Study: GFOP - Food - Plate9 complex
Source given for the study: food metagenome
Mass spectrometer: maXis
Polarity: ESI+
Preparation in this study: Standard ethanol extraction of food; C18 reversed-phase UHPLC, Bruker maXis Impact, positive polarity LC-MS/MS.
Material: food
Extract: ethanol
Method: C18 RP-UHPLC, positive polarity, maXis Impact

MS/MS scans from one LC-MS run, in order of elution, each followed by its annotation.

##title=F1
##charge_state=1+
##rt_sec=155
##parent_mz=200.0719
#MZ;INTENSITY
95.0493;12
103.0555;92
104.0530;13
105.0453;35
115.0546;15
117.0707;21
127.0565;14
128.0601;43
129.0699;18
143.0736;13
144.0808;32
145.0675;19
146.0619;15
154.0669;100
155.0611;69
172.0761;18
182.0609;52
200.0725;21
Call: Ion formula C12H10NO2+; adduct and structure open.
Assigned peaks: 200.0725 C12H10NO2+ precursor | 182.0609 C12H8NO+ (H2O lost) | 172.0761 C11H10NO+ (CO lost) | 154.0669 C11H8N+ (CH2O2 lost) | 146.0619 C9H8NO+ (C3H2O lost) | 144.0808 C10H10N+ (C2O2 lost) | 129.0699 C10H9+ (C2HNO2 lost) | 127.0565 C10H7+ (C2H3NO2 lost) | 117.0707 C9H9+ (C3HNO2 lost) | 115.0546 C9H7+ (C3H3NO2 lost) | 103.0555 C8H7+ (C4H3NO2 lost) | 95.0493 C6H7O+ (C6H3NO lost)

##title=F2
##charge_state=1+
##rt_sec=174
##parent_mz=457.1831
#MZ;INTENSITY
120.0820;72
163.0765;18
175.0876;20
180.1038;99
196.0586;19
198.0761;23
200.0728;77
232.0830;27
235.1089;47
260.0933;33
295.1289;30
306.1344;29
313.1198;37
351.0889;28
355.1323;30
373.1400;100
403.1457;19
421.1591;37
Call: Likely formula C20H28N2O10 ([M+H]+, ion C20H29N2O10+). Likely class: Carboxylic acids and derivatives.
Assigned peaks: 421.1591 C20H25N2O8+ (2 H2O lost) | 373.1400 C19H21N2O6+ (CH8O4 lost) | 355.1323 C19H19N2O5+ (CH10O5 lost) | 313.1198 C17H17N2O4+ (C3H12O6 lost) | 306.1344 C16H20NO5+ (C4H9NO5 lost) | 295.1289 C14H19N2O5+ (C6H10O5 lost) | 260.0933 C14H14NO4+ (C6H15NO6 lost) | 235.1089 C12H15N2O3+ | 232.0830 C9H14NO6+ | 200.0728 C12H10NO2+ | 198.0761 C9H12NO4+ | 180.1038 C10H14NO2+ | 175.0876 C10H11N2O+ | 163.0765 C10H11O2+ | 120.0820 C8H10N+
Chance of each structure for C20H28N2O10 [M+H]+: COC(=O)C(Cc1ccccc1)NC(=O)C(CC(=O)O)NCC(=O)C(O)C(O)C(O)CO (in silico), p=0.17 | COC(=O)C(Cc1ccccc1)NC(=O)C(N)CC(=O)OC(C=O)C(O)C(O)C(O)CO, p=0.05 | COC(=O)C(Cc1ccccc1)NC(=O)C(N)CC(=O)OCC(=O)C(O)C(O)C(O)CO, p=0.03 | none of these, p=0.75

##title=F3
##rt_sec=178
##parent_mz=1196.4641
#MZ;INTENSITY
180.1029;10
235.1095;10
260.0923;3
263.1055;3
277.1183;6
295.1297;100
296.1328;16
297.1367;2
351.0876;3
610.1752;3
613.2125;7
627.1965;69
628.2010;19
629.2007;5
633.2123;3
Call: No annotation.

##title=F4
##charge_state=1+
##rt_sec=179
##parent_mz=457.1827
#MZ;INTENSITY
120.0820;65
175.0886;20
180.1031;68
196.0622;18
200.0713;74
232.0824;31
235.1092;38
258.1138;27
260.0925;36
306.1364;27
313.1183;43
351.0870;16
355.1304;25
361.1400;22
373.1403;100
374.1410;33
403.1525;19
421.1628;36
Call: Likely formula C20H28N2O10 ([M+H]+, ion C20H29N2O10+). Likely class: Carboxylic acids and derivatives.
Assigned peaks: 421.1628 C20H25N2O8+ (2 H2O lost) | 403.1525 C20H23N2O7+ (3 H2O lost) | 373.1403 C19H21N2O6+ (CH8O4 lost) | 361.1400 C18H21N2O6+ (C2H8O4 lost) | 355.1304 C19H19N2O5+ (CH10O5 lost) | 313.1183 C17H17N2O4+ (C3H12O6 lost) | 306.1364 C16H20NO5+ (C4H9NO5 lost) | 260.0925 C14H14NO4+ (C6H15NO6 lost) | 258.1138 C15H16NO3+ (C5H13NO7 lost) | 235.1092 C12H15N2O3+ | 232.0824 C9H14NO6+ | 200.0713 C12H10NO2+ | 196.0622 C9H10NO4+ | 180.1031 C10H14NO2+ | 175.0886 C10H11N2O+ | 120.0820 C8H10N+
Chance of each structure for C20H28N2O10 [M+H]+: COC(=O)C(Cc1ccccc1)NC(=O)C(CC(=O)O)NCC(=O)C(O)C(O)C(O)CO (in silico), p=0.17 | COC(=O)C(Cc1ccccc1)NC(=O)C(N)CC(=O)OC(C=O)C(O)C(O)C(O)CO, p=0.05 | COC(=O)C(Cc1ccccc1)NC(=O)C(N)CC(=O)OCC(=O)C(O)C(O)C(O)CO, p=0.03 | none of these, p=0.75

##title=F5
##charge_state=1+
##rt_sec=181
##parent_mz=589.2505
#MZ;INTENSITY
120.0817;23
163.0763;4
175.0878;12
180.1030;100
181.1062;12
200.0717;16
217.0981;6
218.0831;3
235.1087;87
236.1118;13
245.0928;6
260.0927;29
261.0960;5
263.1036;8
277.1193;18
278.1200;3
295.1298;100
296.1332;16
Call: Ion formula C28H37N4O10+; adduct and structure open. Likely class: Carboxylic acids and derivatives.
Assigned peaks: 295.1298 C14H19N2O5+ | 277.1193 C14H17N2O4+ | 263.1036 C13H15N2O4+ | 260.0927 C14H14NO4+ | 245.0928 C13H13N2O3+ | 235.1087 C12H15N2O3+ | 217.0981 C12H13N2O2+ | 200.0717 C12H10NO2+ | 180.1030 C10H14NO2+ | 175.0878 C10H11N2O+ | 120.0817 C8H10N+

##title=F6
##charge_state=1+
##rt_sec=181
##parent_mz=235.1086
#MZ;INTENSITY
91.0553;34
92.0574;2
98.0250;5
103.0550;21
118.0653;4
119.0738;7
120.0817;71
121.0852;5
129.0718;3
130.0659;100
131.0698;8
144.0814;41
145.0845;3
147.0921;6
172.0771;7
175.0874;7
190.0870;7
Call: Ion formula C12H15N2O3+; adduct and structure open.
Assigned peaks: 190.0870 C11H12NO2+ (CH3NO lost) | 175.0874 C10H11N2O+ (C2H4O2 lost) | 172.0771 C11H10NO+ (CH5NO2 lost) | 147.0921 C9H11N2+ (C3H4O3 lost) | 144.0814 C10H10N+ (C2H5NO3 lost) | 130.0659 C9H8N+ (C3H7NO3 lost) | 120.0817 C8H10N+ (C4H5NO3 lost) | 118.0653 C8H8N+ (C4H7NO3 lost) | 103.0550 C8H7+ (C4H8N2O3 lost) | 98.0250 C4H4NO2+ (C8H11NO lost) | 91.0553 C7H7+ (C5H8N2O3 lost)

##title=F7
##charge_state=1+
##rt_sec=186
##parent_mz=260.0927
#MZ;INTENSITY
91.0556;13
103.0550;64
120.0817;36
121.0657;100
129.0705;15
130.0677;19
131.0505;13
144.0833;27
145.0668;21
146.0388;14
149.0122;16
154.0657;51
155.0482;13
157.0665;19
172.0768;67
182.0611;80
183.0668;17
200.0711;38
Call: Ion formula C14H14NO4+; adduct and structure open. Likely class: Carboxylic acids and derivatives.
Assigned peaks: 200.0711 C12H10NO2+ (C2H4O2 lost) | 182.0611 C12H8NO+ (C2H6O3 lost) | 172.0768 C11H10NO+ (C3H4O3 lost) | 157.0665 C11H9O+ (C3H5NO3 lost) | 155.0482 C11H7O+ (C3H7NO3 lost) | 154.0657 C11H8N+ (C3H6O4 lost) | 145.0668 C10H9O+ (C4H5NO3 lost) | 144.0833 C10H10N+ (C4H4O4 lost) | 131.0505 C9H7O+ (C5H7NO3 lost) | 129.0705 C10H9+ (C4H5NO4 lost) | 121.0657 C8H9O+ (C6H5NO3 lost) | 120.0817 C8H10N+ (C6H4O4 lost) | 103.0550 C8H7+ (C6H7NO4 lost) | 91.0556 C7H7+ (C7H7NO4 lost)

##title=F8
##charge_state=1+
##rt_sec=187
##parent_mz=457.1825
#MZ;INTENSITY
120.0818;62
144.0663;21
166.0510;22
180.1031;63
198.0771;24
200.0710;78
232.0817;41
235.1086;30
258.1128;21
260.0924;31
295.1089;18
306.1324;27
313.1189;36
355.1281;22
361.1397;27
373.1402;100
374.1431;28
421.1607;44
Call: Likely formula C20H28N2O10 ([M+H]+, ion C20H29N2O10+). Likely class: Carboxylic acids and derivatives.
Assigned peaks: 421.1607 C20H25N2O8+ (2 H2O lost) | 373.1402 C19H21N2O6+ (CH8O4 lost) | 361.1397 C18H21N2O6+ (C2H8O4 lost) | 313.1189 C17H17N2O4+ (C3H12O6 lost) | 295.1089 C17H15N2O3+ (C3H14O7 lost) | 260.0924 C14H14NO4+ (C6H15NO6 lost) | 258.1128 C15H16NO3+ (C5H13NO7 lost) | 235.1086 C12H15N2O3+ | 232.0817 C9H14NO6+ | 200.0710 C12H10NO2+ | 198.0771 C9H12NO4+ | 180.1031 C10H14NO2+ | 166.0510 C8H8NO3+ | 144.0663 C6H10NO3+ | 120.0818 C8H10N+
Chance of each structure for C20H28N2O10 [M+H]+: COC(=O)C(Cc1ccccc1)NC(=O)C(CC(=O)O)NCC(=O)C(O)C(O)C(O)CO (in silico), p=0.17 | COC(=O)C(Cc1ccccc1)NC(=O)C(N)CC(=O)OC(C=O)C(O)C(O)C(O)CO, p=0.05 | COC(=O)C(Cc1ccccc1)NC(=O)C(N)CC(=O)OCC(=O)C(O)C(O)C(O)CO, p=0.03 | none of these, p=0.75

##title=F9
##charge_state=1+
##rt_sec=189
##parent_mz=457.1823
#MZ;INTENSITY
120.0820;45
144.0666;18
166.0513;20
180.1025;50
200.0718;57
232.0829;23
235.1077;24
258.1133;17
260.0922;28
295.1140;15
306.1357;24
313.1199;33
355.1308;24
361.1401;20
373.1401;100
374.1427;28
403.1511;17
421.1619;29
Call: Likely formula C20H28N2O10 ([M+H]+, ion C20H29N2O10+). Likely class: Carboxylic acids and derivatives.
Assigned peaks: 421.1619 C20H25N2O8+ (2 H2O lost) | 403.1511 C20H23N2O7+ (3 H2O lost) | 373.1401 C19H21N2O6+ (CH8O4 lost) | 361.1401 C18H21N2O6+ (C2H8O4 lost) | 355.1308 C19H19N2O5+ (CH10O5 lost) | 313.1199 C17H17N2O4+ (C3H12O6 lost) | 306.1357 C16H20NO5+ (C4H9NO5 lost) | 295.1140 C10H19N2O8+ (C10H10O2 lost) | 260.0922 C14H14NO4+ (C6H15NO6 lost) | 258.1133 C15H16NO3+ (C5H13NO7 lost) | 235.1077 C12H15N2O3+ | 232.0829 C9H14NO6+ | 200.0718 C12H10NO2+ | 180.1025 C10H14NO2+ | 166.0513 C8H8NO3+ | 144.0666 C6H10NO3+ | 120.0820 C8H10N+
Chance of each structure for C20H28N2O10 [M+H]+: COC(=O)C(Cc1ccccc1)NC(=O)C(CC(=O)O)NCC(=O)C(O)C(O)C(O)CO (in silico), p=0.17 | COC(=O)C(Cc1ccccc1)NC(=O)C(N)CC(=O)OC(C=O)C(O)C(O)C(O)CO, p=0.05 | COC(=O)C(Cc1ccccc1)NC(=O)C(N)CC(=O)OCC(=O)C(O)C(O)C(O)CO, p=0.03 | none of these, p=0.75

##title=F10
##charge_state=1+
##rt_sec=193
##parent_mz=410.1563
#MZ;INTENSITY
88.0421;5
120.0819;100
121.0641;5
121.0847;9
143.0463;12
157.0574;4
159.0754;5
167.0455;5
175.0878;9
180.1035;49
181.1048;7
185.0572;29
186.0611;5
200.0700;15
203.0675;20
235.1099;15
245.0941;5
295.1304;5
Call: Likely formula C18H23N3O8 ([M+H]+, ion C18H24N3O8+).
Assigned peaks: 295.1304 C14H19N2O5+ (C4H5NO3 lost) | 245.0941 C13H13N2O3+ (C5H11NO5 lost) | 235.1099 C12H15N2O3+ (C6H9NO5 lost) | 203.0675 C7H11N2O5+ | 200.0700 C12H10NO2+ | 185.0572 C7H9N2O4+ | 180.1035 C10H14NO2+ | 175.0878 C10H11N2O+ | 167.0455 C7H7N2O3+ | 159.0754 C6H11N2O3+ | 143.0463 C5H7N2O3+ | 120.0819 C8H10N+
Chance of each structure for C18H23N3O8 [M+H]+: COC(=O)C(Cc1ccccc1)NC(=O)C(CC(=O)O)NC(=O)C(N)CC(=O)O (in silico), p=0.23 | none of these, p=0.77

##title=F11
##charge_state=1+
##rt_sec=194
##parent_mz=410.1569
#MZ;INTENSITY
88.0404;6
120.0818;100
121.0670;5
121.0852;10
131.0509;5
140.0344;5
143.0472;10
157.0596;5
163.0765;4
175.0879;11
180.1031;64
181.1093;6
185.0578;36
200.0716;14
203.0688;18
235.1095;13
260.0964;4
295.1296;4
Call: Likely formula C18H23N3O8 ([M+H]+, ion C18H24N3O8+).
Assigned peaks: 295.1296 C14H19N2O5+ (C4H5NO3 lost) | 235.1095 C12H15N2O3+ (C6H9NO5 lost) | 203.0688 C7H11N2O5+ | 200.0716 C12H10NO2+ | 185.0578 C7H9N2O4+ | 180.1031 C10H14NO2+ | 175.0879 C10H11N2O+ | 163.0765 C10H11O2+ | 143.0472 C5H7N2O3+ | 140.0344 C6H6NO3+ | 131.0509 C9H7O+ | 121.0670 C8H9O+ | 120.0818 C8H10N+ | 88.0404 C3H6NO2+
Chance of each structure for C18H23N3O8 [M+H]+: COC(=O)C(Cc1ccccc1)NC(=O)C(CC(=O)O)NC(=O)C(N)CC(=O)O (in silico), p=0.23 | none of these, p=0.77

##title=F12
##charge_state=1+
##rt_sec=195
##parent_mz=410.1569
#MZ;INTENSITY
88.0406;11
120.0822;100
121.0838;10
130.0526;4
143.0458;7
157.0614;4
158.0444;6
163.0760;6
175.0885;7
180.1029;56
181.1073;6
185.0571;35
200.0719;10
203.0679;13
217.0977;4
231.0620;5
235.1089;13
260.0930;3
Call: Likely formula C18H23N3O8 ([M+H]+, ion C18H24N3O8+).
Assigned peaks: 235.1089 C12H15N2O3+ (C6H9NO5 lost) | 231.0620 C8H11N2O6+ (C10H13NO2 lost) | 203.0679 C7H11N2O5+ | 200.0719 C12H10NO2+ | 185.0571 C7H9N2O4+ | 180.1029 C10H14NO2+ | 175.0885 C10H11N2O+ | 163.0760 C10H11O2+ | 158.0444 C6H8NO4+ | 157.0614 C6H9N2O3+ | 143.0458 C5H7N2O3+ | 120.0822 C8H10N+ | 88.0406 C3H6NO2+
Chance of each structure for C18H23N3O8 [M+H]+: COC(=O)C(Cc1ccccc1)NC(=O)C(CC(=O)O)NC(=O)C(N)CC(=O)O (in silico), p=0.23 | none of these, p=0.77

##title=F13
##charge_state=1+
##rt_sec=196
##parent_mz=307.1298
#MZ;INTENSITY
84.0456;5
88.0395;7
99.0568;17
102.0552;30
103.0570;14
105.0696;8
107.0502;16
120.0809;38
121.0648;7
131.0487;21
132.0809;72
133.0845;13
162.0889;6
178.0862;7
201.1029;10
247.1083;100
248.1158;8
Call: Likely formula C15H18N2O5 ([M+H]+, ion C15H19N2O5+). Likely class: Carboxylic acids and derivatives.
Assigned peaks: 247.1083 C13H15N2O3+ (C2H4O2 lost) | 201.1029 C12H13N2O+ (C3H6O4 lost) | 178.0862 C10H12NO2+ (C5H7NO3 lost) | 132.0809 C9H10N+ (C6H9NO5 lost) | 131.0487 C9H7O+ (C6H12N2O4 lost) | 121.0648 C8H9O+ (C7H10N2O4 lost) | 120.0809 C8H10N+ (C7H9NO5 lost) | 107.0502 C7H7O+ | 105.0696 C8H9+ | 102.0552 C4H8NO2+ | 99.0568 C4H7N2O+ | 88.0395 C3H6NO2+ | 84.0456 C4H6NO+

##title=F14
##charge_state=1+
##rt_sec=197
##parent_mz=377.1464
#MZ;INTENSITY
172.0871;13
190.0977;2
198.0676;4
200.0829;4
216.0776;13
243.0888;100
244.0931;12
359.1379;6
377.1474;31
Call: Level 2: Riboflavin | C17H20N4O6 | [M+H]+ | Cc1cc2nc3c(=O)[nH]c(=O)nc-3n(CC(O)C(O)C(O)CO)c2cc1C.
Assigned peaks: 377.1474 C17H21N4O6+ precursor | 359.1379 C17H19N4O5+ (H2O lost) | 200.0829 C11H10N3O+ (C6H11NO5 lost) | 198.0676 C11H8N3O+ (C6H13NO5 lost) | 172.0871 C10H10N3+

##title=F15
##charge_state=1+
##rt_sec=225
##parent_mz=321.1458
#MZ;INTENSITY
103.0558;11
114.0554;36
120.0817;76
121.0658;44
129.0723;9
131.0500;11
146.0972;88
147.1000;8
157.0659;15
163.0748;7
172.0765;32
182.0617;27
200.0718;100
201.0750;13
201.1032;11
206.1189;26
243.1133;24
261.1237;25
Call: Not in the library, but it fragments like Aspartame (COC(=O)C(Cc1ccccc1)NC(=O)C(N)CC(=O)O) offset by +26.0157 = +C2H2. Formula C16H20N2O5, [M+H]+. The scaffold is a hypothesis.
Assigned peaks: 261.1237 C14H17N2O3+ (C2H4O2 lost) | 243.1133 C14H15N2O2+ (C2H6O3 lost) | 206.1189 C12H16NO2+ (C4H5NO3 lost) | 201.1032 C12H13N2O+ (C4H8O4 lost) | 200.0718 C12H10NO2+ (C4H11NO3 lost) | 172.0765 C11H10NO+ (C5H11NO4 lost) | 163.0748 C10H11O2+ (C6H10N2O3 lost) | 157.0659 C11H9O+ (C5H12N2O4 lost) | 146.0972 C10H12N+ (C6H9NO5 lost) | 131.0500 C9H7O+ (C7H14N2O4 lost) | 129.0723 C10H9+ (C6H12N2O5 lost) | 121.0658 C8H9O+ | 120.0817 C8H10N+ | 114.0554 C5H8NO2+ | 103.0558 C8H7+

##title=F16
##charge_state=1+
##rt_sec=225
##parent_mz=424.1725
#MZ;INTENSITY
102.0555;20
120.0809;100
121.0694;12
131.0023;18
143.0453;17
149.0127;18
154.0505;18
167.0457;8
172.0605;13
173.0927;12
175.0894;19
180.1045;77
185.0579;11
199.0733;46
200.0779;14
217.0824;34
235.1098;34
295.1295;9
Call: Likely formula C19H25N3O8 ([M+H]+, ion C19H26N3O8+).
Assigned peaks: 295.1295 C14H19N2O5+ (C5H7NO3 lost) | 235.1098 C12H15N2O3+ (C7H11NO5 lost) | 217.0824 C8H13N2O5+ | 199.0733 C8H11N2O4+ | 185.0579 C7H9N2O4+ | 180.1045 C10H14NO2+ | 175.0894 C10H11N2O+ | 173.0927 C7H13N2O3+ | 172.0605 C7H10NO4+ | 167.0457 C7H7N2O3+ | 154.0505 C7H8NO3+ | 143.0453 C5H7N2O3+ | 120.0809 C8H10N+ | 102.0555 C4H8NO2+
Chance of each structure for C19H25N3O8 [M+H]+: COC(=O)CC(N)C(=O)NC(CC(=O)O)C(=O)NC(Cc1ccccc1)C(=O)OC (in silico), p=0.19 | COC(=O)C(Cc1ccccc1)NC(=O)C(CC(=O)O)NC(=O)C(N)C(C)C(=O)O, p=0.08 | none of these, p=0.73

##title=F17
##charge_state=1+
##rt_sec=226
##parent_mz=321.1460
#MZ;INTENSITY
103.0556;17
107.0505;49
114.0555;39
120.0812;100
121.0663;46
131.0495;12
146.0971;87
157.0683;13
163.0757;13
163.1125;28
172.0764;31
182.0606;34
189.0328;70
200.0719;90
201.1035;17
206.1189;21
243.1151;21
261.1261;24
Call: Likely formula C16H20N2O5 ([M+H]+, ion C16H21N2O5+). Likely class: Carboxylic acids and derivatives.
Assigned peaks: 261.1261 C14H17N2O3+ (C2H4O2 lost) | 243.1151 C14H15N2O2+ (C2H6O3 lost) | 206.1189 C12H16NO2+ (C4H5NO3 lost) | 201.1035 C12H13N2O+ (C4H8O4 lost) | 200.0719 C12H10NO2+ (C4H11NO3 lost) | 172.0764 C11H10NO+ (C5H11NO4 lost) | 163.1125 C11H15O+ (C5H6N2O4 lost) | 163.0757 C10H11O2+ (C6H10N2O3 lost) | 146.0971 C10H12N+ (C6H9NO5 lost) | 131.0495 C9H7O+ (C7H14N2O4 lost) | 121.0663 C8H9O+ | 120.0812 C8H10N+ | 114.0555 C5H8NO2+ | 107.0505 C7H7O+ | 103.0556 C8H7+

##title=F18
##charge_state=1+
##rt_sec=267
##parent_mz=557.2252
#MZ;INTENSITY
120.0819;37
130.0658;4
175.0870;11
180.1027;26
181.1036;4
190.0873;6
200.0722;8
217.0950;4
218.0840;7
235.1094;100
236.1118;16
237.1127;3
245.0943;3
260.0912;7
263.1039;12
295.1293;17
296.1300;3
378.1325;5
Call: Likely formula C27H32N4O9 ([M+H]+, ion C27H33N4O9+).
Assigned peaks: 263.1039 C13H15N2O4+ | 235.1094 C12H15N2O3+ | 218.0840 C12H12NO3+ | 217.0950 C7H13N4O4+ | 200.0722 C12H10NO2+ | 190.0873 C11H12NO2+ | 180.1027 C10H14NO2+ | 175.0870 C10H11N2O+ | 120.0819 C8H10N+
Chance of each structure for C27H32N4O9 [M+H]+: COC(=O)C(Cc1ccccc1)NC(=O)C(CC(=O)O)NC(=O)C(Cc1ccccc1)NC(=O)C(N)CC(=O)O (in silico), p=0.15 | none of these, p=0.85

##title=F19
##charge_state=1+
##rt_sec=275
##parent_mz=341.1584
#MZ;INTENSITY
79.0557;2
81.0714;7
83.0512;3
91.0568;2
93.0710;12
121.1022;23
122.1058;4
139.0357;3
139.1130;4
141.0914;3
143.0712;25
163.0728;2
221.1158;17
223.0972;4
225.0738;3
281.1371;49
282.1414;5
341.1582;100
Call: Likely formula C15H26O7 ([M+Na]+, ion C15H26NaO7+).
Assigned peaks: 341.1582 C15H26NaO7+ precursor | 281.1371 C13H22NaO5+ (C2H4O2 lost) | 225.0738 C9H14NaO5+ (C6H12O2 lost) | 163.0728 C8H12NaO2+ (C7H14O5 lost) | 143.0712 C7H11O3+ (C8H15NaO4 lost) | 141.0914 C8H13O2+ | 139.1130 C9H15O+ | 139.0357 C5H8NaO3+ | 121.1022 C9H13+ | 93.0710 C7H9+ | 83.0512 C5H7O+ | 81.0714 C6H9+ | 79.0557 C6H7+

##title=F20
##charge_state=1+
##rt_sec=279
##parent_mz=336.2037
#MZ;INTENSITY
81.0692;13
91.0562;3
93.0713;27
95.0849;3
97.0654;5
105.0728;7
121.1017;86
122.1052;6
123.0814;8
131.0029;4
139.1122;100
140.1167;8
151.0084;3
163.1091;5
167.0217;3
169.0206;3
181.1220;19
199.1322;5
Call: Likely formula C15H26O7 ([M+NH4]+, ion C15H30NO7+).
Assigned peaks: 199.1322 C11H19O3+ (C4H11NO4 lost) | 181.1220 C11H17O2+ (C4H13NO5 lost) | 139.1122 C9H15O+ (C6H15NO6 lost) | 123.0814 C8H11O+ | 121.1017 C9H13+ | 97.0654 C6H9O+ | 93.0713 C7H9+ | 81.0692 C6H9+

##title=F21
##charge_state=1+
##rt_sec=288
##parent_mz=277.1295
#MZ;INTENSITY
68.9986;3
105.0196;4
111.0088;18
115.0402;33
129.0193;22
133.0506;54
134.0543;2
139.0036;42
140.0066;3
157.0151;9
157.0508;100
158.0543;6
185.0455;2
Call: Ion formula C12H21O7+; adduct and structure open. Another ion of the same compound would help confirm this.
Assigned peaks: 157.0508 C7H9O4+ (C5H12O3 lost) | 133.0506 C5H9O4+ (C7H12O3 lost) | 129.0193 C5H5O4+ (C7H16O3 lost) | 115.0402 C5H7O3+ (C7H14O4 lost) | 111.0088 C5H3O3+ (C7H18O4 lost) | 105.0196 C3H5O4+ (C9H16O3 lost)

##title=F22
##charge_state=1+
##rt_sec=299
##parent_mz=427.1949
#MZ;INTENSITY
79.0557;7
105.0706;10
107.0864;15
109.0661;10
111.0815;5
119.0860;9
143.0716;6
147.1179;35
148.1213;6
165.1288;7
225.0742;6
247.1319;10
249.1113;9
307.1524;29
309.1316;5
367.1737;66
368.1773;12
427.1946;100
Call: Likely formula C19H32O9 ([M+Na]+, ion C19H32NaO9+). Likely class: Carboxylic acids and derivatives.
Assigned peaks: 427.1946 C19H32NaO9+ precursor | 367.1737 C17H28NaO7+ (C2H4O2 lost) | 249.1113 C12H18NaO4+ (C7H14O5 lost) | 247.1319 C13H20NaO3+ (C6H12O6 lost) | 225.0742 C9H14NaO5+ | 165.1288 C11H17O+ | 147.1179 C11H15+ | 143.0716 C7H11O3+ | 119.0860 C9H11+ | 111.0815 C7H11O+ | 109.0661 C7H9O+ | 107.0864 C8H11+ | 105.0706 C8H9+ | 79.0557 C6H7+

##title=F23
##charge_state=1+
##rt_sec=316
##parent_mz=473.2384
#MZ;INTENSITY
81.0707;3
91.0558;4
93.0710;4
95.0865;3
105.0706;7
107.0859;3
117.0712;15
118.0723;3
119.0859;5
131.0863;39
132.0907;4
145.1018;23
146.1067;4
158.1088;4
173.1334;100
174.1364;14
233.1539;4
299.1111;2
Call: Ion formula C23H37O10+; adduct and structure open.
Assigned peaks: 173.1334 C13H17+ | 145.1018 C11H13+ | 131.0863 C10H11+ | 119.0859 C9H11+ | 117.0712 C9H9+ | 105.0706 C8H9+

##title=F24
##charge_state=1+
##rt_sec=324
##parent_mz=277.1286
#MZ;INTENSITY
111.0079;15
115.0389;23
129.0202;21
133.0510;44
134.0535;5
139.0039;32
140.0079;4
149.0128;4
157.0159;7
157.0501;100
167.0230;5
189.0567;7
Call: C12H20O7, seen as [M+H]+. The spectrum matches Triethyl citrate, CCOC(=O)CC(O)(CC(=O)OCC)C(=O)OCC (MSI level 2).
Assigned peaks: 157.0501 C7H9O4+ (C5H12O3 lost) | 133.0510 C5H9O4+ (C7H12O3 lost) | 129.0202 C5H5O4+ (C7H16O3 lost) | 115.0389 C5H7O3+ (C7H14O4 lost) | 111.0079 C5H3O3+ (C7H18O4 lost)

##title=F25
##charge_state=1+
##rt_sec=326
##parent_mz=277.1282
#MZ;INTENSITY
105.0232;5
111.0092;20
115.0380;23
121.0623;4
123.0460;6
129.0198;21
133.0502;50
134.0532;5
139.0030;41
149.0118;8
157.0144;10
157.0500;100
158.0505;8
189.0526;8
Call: Triethyl citrate, C12H20O7, [M+H]+, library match (level 2). SMILES CCOC(=O)CC(O)(CC(=O)OCC)C(=O)OCC. Class: Organic acids and derivatives > Carboxylic acids and derivatives.
Assigned peaks: 157.0500 C7H9O4+ (C5H12O3 lost) | 133.0502 C5H9O4+ (C7H12O3 lost) | 129.0198 C5H5O4+ (C7H16O3 lost) | 115.0380 C5H7O3+ (C7H14O4 lost) | 111.0092 C5H3O3+ (C7H18O4 lost)

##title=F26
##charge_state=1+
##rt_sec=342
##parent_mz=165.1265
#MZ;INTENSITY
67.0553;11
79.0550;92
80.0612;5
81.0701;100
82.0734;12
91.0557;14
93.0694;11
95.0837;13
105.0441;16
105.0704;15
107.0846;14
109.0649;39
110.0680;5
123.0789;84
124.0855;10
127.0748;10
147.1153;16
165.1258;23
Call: Ion formula C11H17O+; adduct and structure open.
Assigned peaks: 109.0649 C7H9O+ (C4H8 lost) | 107.0846 C8H11+ (C3H6O lost) | 105.0704 C8H9+ (C3H8O lost) | 93.0694 C7H9+ (C4H8O lost) | 91.0557 C7H7+ (C4H10O lost) | 81.0701 C6H9+ (C5H8O lost) | 79.0550 C6H7+ (C5H10O lost) | 67.0553 C5H7+ (C6H10O lost)
Chance of each structure for C11H16O [M+H]+: Jasmone, CCC=CCC1=C(C)CCC1=O, p=0.16 | none of these, p=0.84

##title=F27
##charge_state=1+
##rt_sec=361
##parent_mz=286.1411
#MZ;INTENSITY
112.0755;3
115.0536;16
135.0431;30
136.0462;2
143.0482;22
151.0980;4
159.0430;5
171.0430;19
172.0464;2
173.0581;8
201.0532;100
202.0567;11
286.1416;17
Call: [M+H]+ of Piperine (C17H19NO3); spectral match. O=C(C=CC=Cc1ccc2c(c1)OCO2)N1CCCCC1.
Assigned peaks: 171.0430 C11H7O2+ (C6H13NO lost) | 159.0430 C10H7O2+ (C7H13NO lost) | 143.0482 C10H7O+ (C7H13NO2 lost) | 135.0431 C8H7O2+ (C9H13NO lost) | 115.0536 C9H7+ (C8H13NO3 lost) | 112.0755 C6H10NO+ from *C(=O)N1CCCCC1

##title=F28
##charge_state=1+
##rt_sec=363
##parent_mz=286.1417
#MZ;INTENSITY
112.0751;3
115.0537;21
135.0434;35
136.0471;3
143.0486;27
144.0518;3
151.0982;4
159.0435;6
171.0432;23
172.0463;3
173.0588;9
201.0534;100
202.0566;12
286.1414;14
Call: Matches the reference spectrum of Piperine. Formula C17H19NO3, ion [M+H]+, structure C1CCCN(C(=O)C=CC=Cc2ccc3c(c2)OCO3)C1.
Assigned peaks: 201.0534 C12H9O3+ from *C(=O)C=CC=Cc1ccc2c(c1)OCO2 | 173.0588 C11H9O2+ from *C=CC=Cc1ccc2c(c1)OCO2 | 171.0432 C11H7O2+ (C6H13NO lost) | 159.0435 C10H7O2+ (C7H13NO lost) | 143.0486 C10H7O+ (C7H13NO2 lost) | 135.0434 C8H7O2+ (C9H13NO lost) | 115.0537 C9H7+ (C8H13NO3 lost) | 112.0751 C6H10NO+ from *C(=O)N1CCCCC1

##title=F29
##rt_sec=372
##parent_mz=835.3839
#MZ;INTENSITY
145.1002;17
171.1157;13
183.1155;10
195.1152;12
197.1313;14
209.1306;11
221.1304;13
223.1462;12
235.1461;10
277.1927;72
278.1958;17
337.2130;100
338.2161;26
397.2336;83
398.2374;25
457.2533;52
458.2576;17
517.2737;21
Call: Unknown.
